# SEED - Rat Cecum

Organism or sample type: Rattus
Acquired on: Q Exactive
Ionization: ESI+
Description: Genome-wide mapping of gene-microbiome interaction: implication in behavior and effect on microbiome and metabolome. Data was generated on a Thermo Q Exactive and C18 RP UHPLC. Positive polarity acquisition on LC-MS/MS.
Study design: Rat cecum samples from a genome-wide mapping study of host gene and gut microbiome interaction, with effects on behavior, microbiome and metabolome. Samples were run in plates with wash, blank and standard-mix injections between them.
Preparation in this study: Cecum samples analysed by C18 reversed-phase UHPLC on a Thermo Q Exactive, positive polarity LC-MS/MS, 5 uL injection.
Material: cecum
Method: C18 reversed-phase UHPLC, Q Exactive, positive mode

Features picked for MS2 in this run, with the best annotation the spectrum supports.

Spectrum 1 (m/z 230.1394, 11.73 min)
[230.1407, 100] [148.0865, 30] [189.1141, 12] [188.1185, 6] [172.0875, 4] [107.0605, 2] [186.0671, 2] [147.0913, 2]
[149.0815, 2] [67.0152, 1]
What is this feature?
Ion formula C12H16N5+; adduct and structure open.
Assigned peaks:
  m/z 230.1407 precursor
  m/z 188.1185 C11H14N3+ loss of CH2N2
  m/z 172.0875 C10H10N3+ loss of C2H6N2
  m/z 149.0815 C7H9N4+ loss of C5H7N
  m/z 148.0865 C8H10N3+ loss of C4H6N2
  m/z 147.0913 C9H11N2+ loss of C3H5N3
  m/z 107.0605 C6H7N2+

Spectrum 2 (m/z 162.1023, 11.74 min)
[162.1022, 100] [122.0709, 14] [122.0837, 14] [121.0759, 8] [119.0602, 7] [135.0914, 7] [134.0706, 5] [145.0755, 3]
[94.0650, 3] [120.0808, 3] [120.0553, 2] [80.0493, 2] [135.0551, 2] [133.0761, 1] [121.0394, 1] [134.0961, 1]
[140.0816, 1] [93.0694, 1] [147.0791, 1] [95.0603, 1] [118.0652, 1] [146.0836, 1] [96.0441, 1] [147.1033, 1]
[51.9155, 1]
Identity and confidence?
Ion formula C9H12N3+; adduct and structure open.
Assigned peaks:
  m/z 162.1022 precursor
  m/z 145.0755 C9H9N2+ loss of NH3
  m/z 135.0914 C8H11N2+ loss of HCN
  m/z 134.0706 C7H8N3+ loss of C2H4
  m/z 133.0761 C8H9N2+ loss of CH3N
  m/z 122.0837 C7H10N2+•
  m/z 122.0709 C6H8N3+ loss of C3H4
  m/z 121.0759 C7H9N2+ loss of C2H3N
  m/z 120.0808 C8H10N+ loss of CH2N2
  m/z 120.0553 C6H6N3+ loss of C3H6
  m/z 119.0602 C7H7N2+ loss of C2H5N
  m/z 118.0652 C8H8N+ loss of CH4N2
  m/z 95.0603 C5H7N2+ loss of C4H5N
  m/z 94.0650 C6H8N+ loss of C3H4N2
  m/z 93.0694 C7H9+ loss of C2H3N3
  m/z 80.0493 C5H6N+ loss of C4H6N2

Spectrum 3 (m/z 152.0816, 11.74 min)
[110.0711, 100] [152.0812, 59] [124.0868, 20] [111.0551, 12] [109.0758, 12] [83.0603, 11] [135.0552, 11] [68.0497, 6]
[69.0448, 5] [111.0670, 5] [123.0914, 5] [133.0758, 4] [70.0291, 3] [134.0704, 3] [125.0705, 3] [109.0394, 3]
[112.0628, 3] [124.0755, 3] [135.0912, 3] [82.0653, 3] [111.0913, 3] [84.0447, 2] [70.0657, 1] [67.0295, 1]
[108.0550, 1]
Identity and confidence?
Ion formula C7H10N3O+; adduct and structure open.
Assigned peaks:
  m/z 152.0812 precursor
  m/z 135.0552 C7H7N2O+ loss of NH3
  m/z 124.0868 C6H10N3+ loss of CO
  m/z 111.0551 C5H7N2O+ loss of C2H3N
  m/z 110.0711 C5H8N3+ loss of C2H2O
  m/z 109.0758 C6H9N2+ loss of HNCO
  m/z 83.0603 C4H7N2+ loss of C3H3NO
  m/z 69.0448 C3H5N2+ loss of C4H5NO
  m/z 68.0497 C4H6N+ loss of C3H4N2O

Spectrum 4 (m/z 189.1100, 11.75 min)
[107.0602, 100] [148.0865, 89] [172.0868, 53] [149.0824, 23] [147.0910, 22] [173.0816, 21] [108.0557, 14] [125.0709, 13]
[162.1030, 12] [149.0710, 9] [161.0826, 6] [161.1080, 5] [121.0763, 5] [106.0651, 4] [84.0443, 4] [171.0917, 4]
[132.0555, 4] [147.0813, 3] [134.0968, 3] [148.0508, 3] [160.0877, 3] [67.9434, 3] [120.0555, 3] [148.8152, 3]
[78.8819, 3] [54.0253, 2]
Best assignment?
Ion formula C10H13N4+; adduct and structure open.
Assigned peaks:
  m/z 173.0816 C9H9N4+ loss of CH4
  m/z 172.0868 C10H10N3+ loss of NH3
  m/z 162.1030 C9H12N3+ loss of HCN
  m/z 161.0826 C8H9N4+ loss of C2H4
  m/z 149.0824 C7H9N4+ loss of C3H4
  m/z 148.0865 C8H10N3+ loss of C2H3N
  m/z 147.0910 C9H11N2+ loss of CH2N2
  m/z 121.0763 C7H9N2+ loss of C3H4N2
  m/z 108.0557 C5H6N3+ loss of C5H7N
  m/z 107.0602 C6H7N2+ loss of C4H6N2
  m/z 106.0651 C7H8N+ loss of C3H5N3

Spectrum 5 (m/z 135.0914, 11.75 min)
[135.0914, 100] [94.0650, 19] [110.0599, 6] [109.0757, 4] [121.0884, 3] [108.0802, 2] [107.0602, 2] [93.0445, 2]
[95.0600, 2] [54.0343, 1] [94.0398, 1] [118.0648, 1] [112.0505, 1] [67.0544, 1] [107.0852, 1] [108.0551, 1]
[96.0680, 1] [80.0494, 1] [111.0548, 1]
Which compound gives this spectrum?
Ion formula C8H11N2+; adduct and structure open.
Assigned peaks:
  m/z 135.0914 precursor
  m/z 118.0648 C8H8N+ loss of NH3
  m/z 109.0757 C6H9N2+ loss of C2H2
  m/z 108.0802 C7H10N+ loss of HCN
  m/z 107.0602 C6H7N2+ loss of C2H4
  m/z 95.0600 C5H7N2+ loss of C3H4
  m/z 94.0650 C6H8N+ loss of C2H3N
  m/z 93.0445 C5H5N2+ loss of C3H6
  m/z 67.0544 C5H7+ loss of C3H4N2
  m/z 54.0343 C3H4N+ loss of C5H7N

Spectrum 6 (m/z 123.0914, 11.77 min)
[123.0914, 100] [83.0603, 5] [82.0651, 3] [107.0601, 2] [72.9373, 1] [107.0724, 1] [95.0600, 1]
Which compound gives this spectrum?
Ion formula C7H11N2+; adduct and structure open.
Assigned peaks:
  m/z 123.0914 precursor
  m/z 107.0724 C7H9N+•
  m/z 107.0601 C6H7N2+ loss of CH4
  m/z 95.0600 C5H7N2+ loss of C2H4
  m/z 83.0603 C4H7N2+ loss of C3H4
  m/z 82.0651 C5H8N+ loss of C2H3N

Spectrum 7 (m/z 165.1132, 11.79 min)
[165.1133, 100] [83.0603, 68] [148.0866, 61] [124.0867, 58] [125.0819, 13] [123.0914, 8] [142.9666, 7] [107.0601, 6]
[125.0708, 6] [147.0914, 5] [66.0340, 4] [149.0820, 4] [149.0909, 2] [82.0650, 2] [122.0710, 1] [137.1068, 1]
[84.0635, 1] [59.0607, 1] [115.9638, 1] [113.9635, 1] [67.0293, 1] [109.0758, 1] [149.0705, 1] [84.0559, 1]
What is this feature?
Ion formula C8H13N4+; adduct and structure open.
Assigned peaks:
  m/z 165.1133 precursor
  m/z 149.0820 C7H9N4+ loss of CH4
  m/z 148.0866 C8H10N3+ loss of NH3
  m/z 125.0819 C5H9N4+ loss of C3H4
  m/z 124.0867 C6H10N3+ loss of C2H3N
  m/z 123.0914 C7H11N2+ loss of CH2N2
  m/z 107.0601 C6H7N2+ loss of C2H6N2
  m/z 83.0603 C4H7N2+ loss of C4H6N2
  m/z 66.0340 C4H4N+ loss of C4H9N3

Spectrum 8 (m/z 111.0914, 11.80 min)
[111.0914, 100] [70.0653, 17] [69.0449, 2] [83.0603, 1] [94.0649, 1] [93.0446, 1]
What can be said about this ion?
Ion formula C6H11N2+; adduct and structure open.
Assigned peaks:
  m/z 111.0914 precursor
  m/z 83.0603 C4H7N2+ loss of C2H4
  m/z 70.0653 C4H8N+ loss of C2H3N
  m/z 69.0449 C3H5N2+ loss of C3H6

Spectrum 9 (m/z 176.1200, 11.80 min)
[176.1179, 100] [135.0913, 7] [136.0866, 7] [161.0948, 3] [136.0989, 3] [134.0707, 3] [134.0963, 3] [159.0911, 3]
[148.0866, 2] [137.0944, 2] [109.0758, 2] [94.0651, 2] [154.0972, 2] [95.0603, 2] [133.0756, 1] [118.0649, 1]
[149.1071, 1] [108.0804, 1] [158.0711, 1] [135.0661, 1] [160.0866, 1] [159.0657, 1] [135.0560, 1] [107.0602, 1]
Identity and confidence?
Ion formula C10H14N3+; adduct and structure open.
Assigned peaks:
  m/z 176.1179 precursor
  m/z 161.0948 C9H11N3+•
  m/z 160.0866 C9H10N3+ loss of CH4
  m/z 159.0911 C10H11N2+ loss of NH3
  m/z 149.1071 C9H13N2+ loss of HCN
  m/z 148.0866 C8H10N3+ loss of C2H4
  m/z 137.0944 C7H11N3+•
  m/z 136.0989 C8H12N2+•
  m/z 136.0866 C7H10N3+ loss of C3H4
  m/z 135.0913 C8H11N2+ loss of C2H3N
  m/z 134.0963 C9H12N+ loss of CH2N2
  m/z 134.0707 C7H8N3+ loss of C3H6
  m/z 133.0756 C8H9N2+ loss of C2H5N
  m/z 118.0649 C8H8N+ loss of C2H6N2
  m/z 109.0758 C6H9N2+ loss of C4H5N
  m/z 108.0804 C7H10N+ loss of C3H4N2
  m/z 107.0602 C6H7N2+ loss of C4H7N
  m/z 95.0603 C5H7N2+ loss of C5H7N
  m/z 94.0651 C6H8N+ loss of C4H6N2

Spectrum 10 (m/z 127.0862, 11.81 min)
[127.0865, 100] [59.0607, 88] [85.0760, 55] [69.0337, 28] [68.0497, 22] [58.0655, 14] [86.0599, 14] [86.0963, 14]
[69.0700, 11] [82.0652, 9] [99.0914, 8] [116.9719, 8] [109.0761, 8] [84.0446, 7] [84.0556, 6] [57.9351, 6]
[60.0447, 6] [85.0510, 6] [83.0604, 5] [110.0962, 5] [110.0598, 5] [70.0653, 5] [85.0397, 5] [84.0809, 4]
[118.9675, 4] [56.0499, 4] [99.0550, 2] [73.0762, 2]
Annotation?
Ion formula C6H11N2O+; adduct and structure open.
Assigned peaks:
  m/z 127.0865 precursor
  m/z 110.0598 C6H8NO+ loss of NH3
  m/z 109.0761 C6H9N2+ loss of H2O
  m/z 99.0914 C5H11N2+ loss of CO
  m/z 86.0599 C4H8NO+ loss of C2H3N
  m/z 85.0760 C4H9N2+ loss of C2H2O
  m/z 85.0397 C3H5N2O+ loss of C3H6
  m/z 84.0809 C5H10N+ loss of HNCO
  m/z 84.0446 C4H6NO+ loss of C2H5N
  m/z 83.0604 C4H7N2+ loss of C2H4O
  m/z 82.0652 C5H8N+ loss of CH3NO
  m/z 70.0653 C4H8N+ loss of C2H3NO
  m/z 69.0700 C5H9+ loss of CH2N2O
  m/z 69.0337 C4H5O+ loss of C2H6N2
  m/z 68.0497 C4H6N+ loss of C2H5NO
  m/z 60.0447 C2H6NO+ loss of C4H5N
  m/z 59.0607 C2H7N2+ loss of C4H4O
  m/z 58.0655 C3H8N+ loss of C3H3NO
  m/z 56.0499 C3H6N+ loss of C3H5NO
